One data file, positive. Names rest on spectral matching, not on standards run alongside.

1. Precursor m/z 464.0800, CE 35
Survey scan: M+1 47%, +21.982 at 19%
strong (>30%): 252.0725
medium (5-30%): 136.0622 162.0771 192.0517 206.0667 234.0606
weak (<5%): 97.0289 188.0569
2-[[9-[(2S,3S,4R,5R)-3,4-dihydroxy-5-(phosphonooxymethyl)oxolan-2-yl]purin-6-yl]amino]butanedioic acid, C14H18N5O11P, [M+H]+, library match (level 2). SMILES O=C(O)CC(Nc1ncnc2c1ncn2C1OC(COP(=O)(O)O)C(O)C1O)C(=O)O. (Purine nucleotides). RT 11.3 min.
Peak assignments: 192.0517 C7H6N5O2+ | 188.0569 C8H6N5O+ | 162.0771 C7H8N5+ | 136.0622 C5H6N5+ protonated adenine | 97.0289 C5H5O2+

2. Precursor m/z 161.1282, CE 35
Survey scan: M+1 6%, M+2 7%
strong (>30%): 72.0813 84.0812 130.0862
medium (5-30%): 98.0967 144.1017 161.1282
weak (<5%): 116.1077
N-Methyllysine, C7H16N2O2, [M+H]+, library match (level 2). SMILES C(CCCNC)C(N)C(=O)O. Belongs to Organic acids and derivatives / Carboxylic acids and derivatives. RT 11.4 min.
Peak assignments: 161.1282 C7H17N2O2+ precursor | 144.1017 C7H14NO2+ | 130.0862 C6H12NO2+ | 116.1077 C6H14NO+ | 98.0967 C6H12N+ | 84.0812 C5H10N+

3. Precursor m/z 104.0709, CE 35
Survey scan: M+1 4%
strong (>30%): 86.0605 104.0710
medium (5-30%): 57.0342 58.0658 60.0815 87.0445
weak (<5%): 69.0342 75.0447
Ion C4H10NO2+, likely [M+H]+ of C4H9NO2; structure open. (p = 0.83). RT 11.5 min.
Peak assignments: 104.0710 C4H10NO2+ precursor | 87.0445 C4H7O2+ | 86.0605 C4H8NO+ | 60.0815 C3H10N+ | 58.0658 C3H8N+ | 57.0342 C3H5O+
Possible structures for C4H9NO2 [M+H]+ (probability): gamma-Aminobutyric acid, NCCCC(=O)O (0.27) | 3-Aminobutanoic acid, CC(N)CC(=O)O (0.04) | something else (0.69)

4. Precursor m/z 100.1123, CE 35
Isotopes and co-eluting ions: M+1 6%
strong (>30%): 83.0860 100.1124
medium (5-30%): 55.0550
Composition C6H14N+; not identified further. (p = 1.00). RT 11.8 min.
Peak assignments: 100.1124 C6H14N+ precursor | 83.0860 C6H11+ | 55.0550 C4H7+

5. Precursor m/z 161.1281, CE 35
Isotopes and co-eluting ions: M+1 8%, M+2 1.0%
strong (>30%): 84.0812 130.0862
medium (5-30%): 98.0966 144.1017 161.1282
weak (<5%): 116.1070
N-Methyllysine, C7H16N2O2, [M+H]+, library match (level 2). SMILES CNCCCCC(N)C(=O)O. (Organic acids and derivatives > Carboxylic acids and derivatives). RT 11.8 min.
Peak assignments: 161.1282 C7H17N2O2+ precursor | 144.1017 C7H14NO2+ | 130.0862 C6H12NO2+ | 116.1070 C6H14NO+ | 98.0966 C6H12N+ | 84.0812 C5H10N+

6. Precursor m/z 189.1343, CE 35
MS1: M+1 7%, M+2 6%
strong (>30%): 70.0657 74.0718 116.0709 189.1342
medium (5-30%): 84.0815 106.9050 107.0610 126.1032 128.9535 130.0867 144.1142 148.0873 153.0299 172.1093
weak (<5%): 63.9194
Formula C7H16N4O2, ion [M+H]+. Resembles Targinine (CNC(=N)NCCCC(N)C(=O)O) but not peak for peak; possibly an isomer. Class: Organic acids and derivatives / Carboxylic acids and derivatives. RT 11.9 min.
Peak assignments: 189.1342 C7H17N4O2+ precursor | 126.1032 C6H12N3+ | 116.0709 C5H10NO2+ | 70.0657 C4H8N+

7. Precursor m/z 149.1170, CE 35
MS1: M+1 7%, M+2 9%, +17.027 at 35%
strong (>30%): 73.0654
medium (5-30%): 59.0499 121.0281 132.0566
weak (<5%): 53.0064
Ion C7H17O3+, likely [M+H]+ of C7H16O3; structure open. Class: Organooxygen compounds. (p = 0.98). RT 12.1 min.
Peak assignments: 73.0654 C4H9O+ | 59.0499 C3H7O+
Possible structures for C7H16O3 [M+H]+ (probability): 1-(1-methoxypropan-2-yloxy)propan-2-ol, COCC(C)OCC(C)O (0.21) | 2-(2-methoxypropoxy)propan-1-ol, COC(C)COC(C)CO (0.03) | something else (0.76)

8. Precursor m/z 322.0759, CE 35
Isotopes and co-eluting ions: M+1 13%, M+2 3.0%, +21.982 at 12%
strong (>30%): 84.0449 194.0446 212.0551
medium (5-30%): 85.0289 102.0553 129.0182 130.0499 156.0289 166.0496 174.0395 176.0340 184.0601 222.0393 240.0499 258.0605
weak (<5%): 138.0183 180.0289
Ion C11H16NO10+, likely [M+H]+ of C11H15NO10; structure open. Class: Carboxylic acids and derivatives. (p = 1.00). RT 12.4 min.
Peak assignments: 258.0605 C10H12NO7+ | 240.0499 C10H10NO6+ | 222.0393 C10H8NO5+ | 212.0551 C9H10NO5+ | 194.0446 C9H8NO4+ | 184.0601 C8H10NO4+ | 180.0289 C8H6NO4+ | 176.0340 C9H6NO3+ | 174.0395 C6H8NO5+ | 166.0496 C8H8NO3+ | 156.0289 C6H6NO4+ | 138.0183 C6H4NO3+ | 130.0499 C5H8NO3+ | 129.0182 C5H5O4+ | 102.0553 C4H8NO2+ | 85.0289 C4H5O2+ | 84.0449 C4H6NO+
Possible structures for C11H15NO10 [M+H]+ (probability): O=C(O)CCC(NC(=O)CC(O)(CC(=O)O)C(=O)O)C(=O)O (0.30) | O=C(O)CCC(NC(=O)C(O)(CC(=O)O)CC(=O)O)C(=O)O (0.23) | NC(CCC(=O)O)C(=O)OC(CC(=O)O)(CC(=O)O)C(=O)O (0.05) | something else (0.42)

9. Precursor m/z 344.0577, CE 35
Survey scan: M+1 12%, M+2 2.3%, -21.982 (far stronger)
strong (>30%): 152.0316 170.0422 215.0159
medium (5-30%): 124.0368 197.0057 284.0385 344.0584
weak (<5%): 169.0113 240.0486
Composition C11H15NNaO10+; not identified further. Class: Carboxylic acids and derivatives. (p = 0.99). RT 12.5 min.
Peak assignments: 344.0584 C11H15NNaO10+ precursor | 284.0385 C9H11NNaO8+ | 240.0486 C8H11NNaO6+ | 215.0159 C6H8NaO7+ | 197.0057 C6H6NaO6+ | 170.0422 C5H9NNaO4+ | 169.0113 C5H6NaO5+ | 152.0316 C5H7NNaO3+ | 124.0368 C4H7NNaO2+

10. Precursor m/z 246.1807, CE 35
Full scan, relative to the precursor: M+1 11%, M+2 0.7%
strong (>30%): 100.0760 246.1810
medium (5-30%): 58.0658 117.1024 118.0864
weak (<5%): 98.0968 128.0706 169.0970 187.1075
Ion C11H24N3O3+, likely [M]+ of C11H24N3O3; structure open. Class: Carboxylic acids and derivatives. (p = 0.71). RT 12.5 min.
Peak assignments: 246.1810 C11H24N3O3+ precursor | 187.1075 C8H15N2O3+ | 169.0970 C8H13N2O2+ | 118.0864 C5H12NO2+ | 117.1024 C5H13N2O+ | 100.0760 C5H10NO+ | 58.0658 C3H8N+
Possible structures for C11H24N3O3 [M]+ (probability): C[N+](C)(C)CC(=O)NCCCCC(N)C(=O)O (0.22) | C[N+](C)(C)CC(=O)NC(CCCCN)C(=O)O (in silico) (0.12) | something else (0.66)

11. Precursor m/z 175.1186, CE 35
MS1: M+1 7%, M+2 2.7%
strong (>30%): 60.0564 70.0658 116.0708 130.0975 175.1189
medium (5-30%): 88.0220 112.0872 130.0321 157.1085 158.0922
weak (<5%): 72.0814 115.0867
C6H14N4O2, seen as [M+H]+. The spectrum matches Arginine, N=C(N)NCCCC(N)C(=O)O (MSI level 2). Compound class: Carboxylic acids and derivatives. RT 12.6 min.
Peak assignments: 175.1189 C6H15N4O2+ precursor | 158.0922 C6H12N3O2+ | 157.1085 C6H13N4O+ | 130.0975 C5H12N3O+ | 116.0708 C5H10NO2+ from *CCCC(N)C(=O)O | 115.0867 C5H11N2O+ | 112.0872 C5H10N3+ | 72.0814 C4H10N+ | 70.0658 C4H8N+

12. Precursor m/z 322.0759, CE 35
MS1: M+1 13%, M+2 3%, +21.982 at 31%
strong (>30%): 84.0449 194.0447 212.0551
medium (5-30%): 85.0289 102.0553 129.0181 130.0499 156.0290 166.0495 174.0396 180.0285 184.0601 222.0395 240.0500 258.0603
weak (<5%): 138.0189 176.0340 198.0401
Ion C11H16NO10+, likely [M+H]+ of C11H15NO10; structure open. Class: Carboxylic acids and derivatives. (p = 1.00). RT 12.8 min.
Peak assignments: 258.0603 C10H12NO7+ | 240.0500 C10H10NO6+ | 222.0395 C10H8NO5+ | 212.0551 C9H10NO5+ | 198.0401 C8H8NO5+ | 194.0447 C9H8NO4+ | 184.0601 C8H10NO4+ | 180.0285 C8H6NO4+ | 176.0340 C9H6NO3+ | 174.0396 C6H8NO5+ | 166.0495 C8H8NO3+ | 156.0290 C6H6NO4+ | 130.0499 C5H8NO3+ | 129.0181 C5H5O4+ | 102.0553 C4H8NO2+ | 85.0289 C4H5O2+ | 84.0449 C4H6NO+
Possible structures for C11H15NO10 [M+H]+ (probability): O=C(O)CCC(NC(=O)CC(O)(CC(=O)O)C(=O)O)C(=O)O (0.30) | O=C(O)CCC(NC(=O)C(O)(CC(=O)O)CC(=O)O)C(=O)O (0.23) | NC(CCC(=O)O)C(=O)OC(CC(=O)O)(CC(=O)O)C(=O)O (0.05) | something else (0.42)

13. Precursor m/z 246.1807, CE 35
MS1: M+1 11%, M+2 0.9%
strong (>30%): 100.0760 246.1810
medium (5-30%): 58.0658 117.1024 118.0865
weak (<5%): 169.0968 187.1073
Ion C11H24N3O3+, likely [M]+ of C11H24N3O3; structure open. Class: Carboxylic acids and derivatives. (p = 0.71). RT 12.9 min.
Peak assignments: 246.1810 C11H24N3O3+ precursor | 187.1073 C8H15N2O3+ | 169.0968 C8H13N2O2+ | 118.0865 C5H12NO2+ | 117.1024 C5H13N2O+ | 100.0760 C5H10NO+ | 58.0658 C3H8N+
Possible structures for C11H24N3O3 [M]+ (probability): C[N+](C)(C)CC(=O)NCCCCC(N)C(=O)O (0.22) | C[N+](C)(C)CC(=O)NC(CCCCN)C(=O)O (in silico) (0.12) | something else (0.66)

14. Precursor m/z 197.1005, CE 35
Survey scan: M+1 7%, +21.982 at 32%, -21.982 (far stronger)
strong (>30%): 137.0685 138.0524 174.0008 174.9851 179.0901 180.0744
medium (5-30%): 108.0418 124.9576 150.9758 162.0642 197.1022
C6H14N4O2, [M+Na]+: Arginine or an isomer (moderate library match). N=C(N)NCCCC(N)C(=O)O. (Organic acids and derivatives > Carboxylic acids and derivatives). RT 13.0 min.
Peak assignments: 197.1022 C6H14N4NaO2+ precursor | 180.0744 C6H11N3NaO2+ | 179.0901 C6H12N4NaO+ | 138.0524 C5H9NNaO2+ | 137.0685 C5H10N2NaO+

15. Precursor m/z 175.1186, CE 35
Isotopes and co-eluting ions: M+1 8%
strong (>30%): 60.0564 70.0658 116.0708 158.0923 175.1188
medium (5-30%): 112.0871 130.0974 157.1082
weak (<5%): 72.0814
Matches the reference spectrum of Arginine. Formula C6H14N4O2, ion [M+H]+, structure N=C(N)NCCCC(N)C(=O)O. (Organic acids and derivatives > Carboxylic acids and derivatives). RT 13.0 min.
Peak assignments: 175.1188 C6H15N4O2+ precursor | 158.0923 C6H12N3O2+ | 157.1082 C6H13N4O+ | 130.0974 C5H12N3O+ | 116.0708 C5H10NO2+ from *CCCC(N)C(=O)O | 112.0871 C5H10N3+ | 72.0814 C4H10N+ | 70.0658 C4H8N+

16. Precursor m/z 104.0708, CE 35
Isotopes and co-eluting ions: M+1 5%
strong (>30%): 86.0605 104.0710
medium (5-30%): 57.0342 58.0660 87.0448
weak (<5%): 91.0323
Composition C4H10NO2+; not identified further. (p = 0.95). RT 13.1 min.
Peak assignments: 104.0710 C4H10NO2+ precursor | 87.0448 C4H7O2+ | 86.0605 C4H8NO+ | 58.0660 C3H8N+ | 57.0342 C3H5O+
Possible structures for C4H9NO2 [M+H]+ (probability): HBA, CC(O)CC(N)=O (0.06) | amino(oxetan-3-yl)methanol, NC(O)C1COC1 (0.04) | 3-amino-2-hydroxybutanal, CC(N)C(O)C=O (0.04) | something else (0.86)

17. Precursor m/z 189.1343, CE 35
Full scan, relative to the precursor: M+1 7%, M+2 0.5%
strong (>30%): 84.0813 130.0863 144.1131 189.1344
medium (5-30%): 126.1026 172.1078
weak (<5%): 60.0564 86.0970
Putatively Homoarginine (C7H16N4O2, [M+H]+): N=C(N)NCCCCC(N)C(=O)O. Belongs to Organic acids and derivatives > Carboxylic acids and derivatives. RT 13.3 min.
Peak assignments: 189.1344 C7H17N4O2+ precursor | 172.1078 C7H14N3O2+ | 144.1131 C6H14N3O+ | 130.0863 C6H12NO2+ from *CCCCC(N)C(=O)O | 126.1026 C6H12N3+ | 86.0970 C5H12N+ | 84.0813 C5H10N+

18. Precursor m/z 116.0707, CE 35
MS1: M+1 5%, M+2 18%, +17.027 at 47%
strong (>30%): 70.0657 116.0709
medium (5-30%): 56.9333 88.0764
Composition C5H10NO2+; not identified further. Class: Carboxylic acids and derivatives. Possibly formed in the source. (p = 0.92). RT 13.5 min.
Peak assignments: 116.0709 C5H10NO2+ precursor | 88.0764 C4H10NO+ | 70.0657 C4H8N+

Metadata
Sample origin: Mus musculus
Instrument: Thermo Q Exactive Orbitrap
Sample: genotype: Akita diabetic dam; material: fetal brain; treatment: 13C-glucose infusion of dam for 3 hours; health: diabetic pregnancy (hyperglycemic); time: embryonic day 18
Dataset: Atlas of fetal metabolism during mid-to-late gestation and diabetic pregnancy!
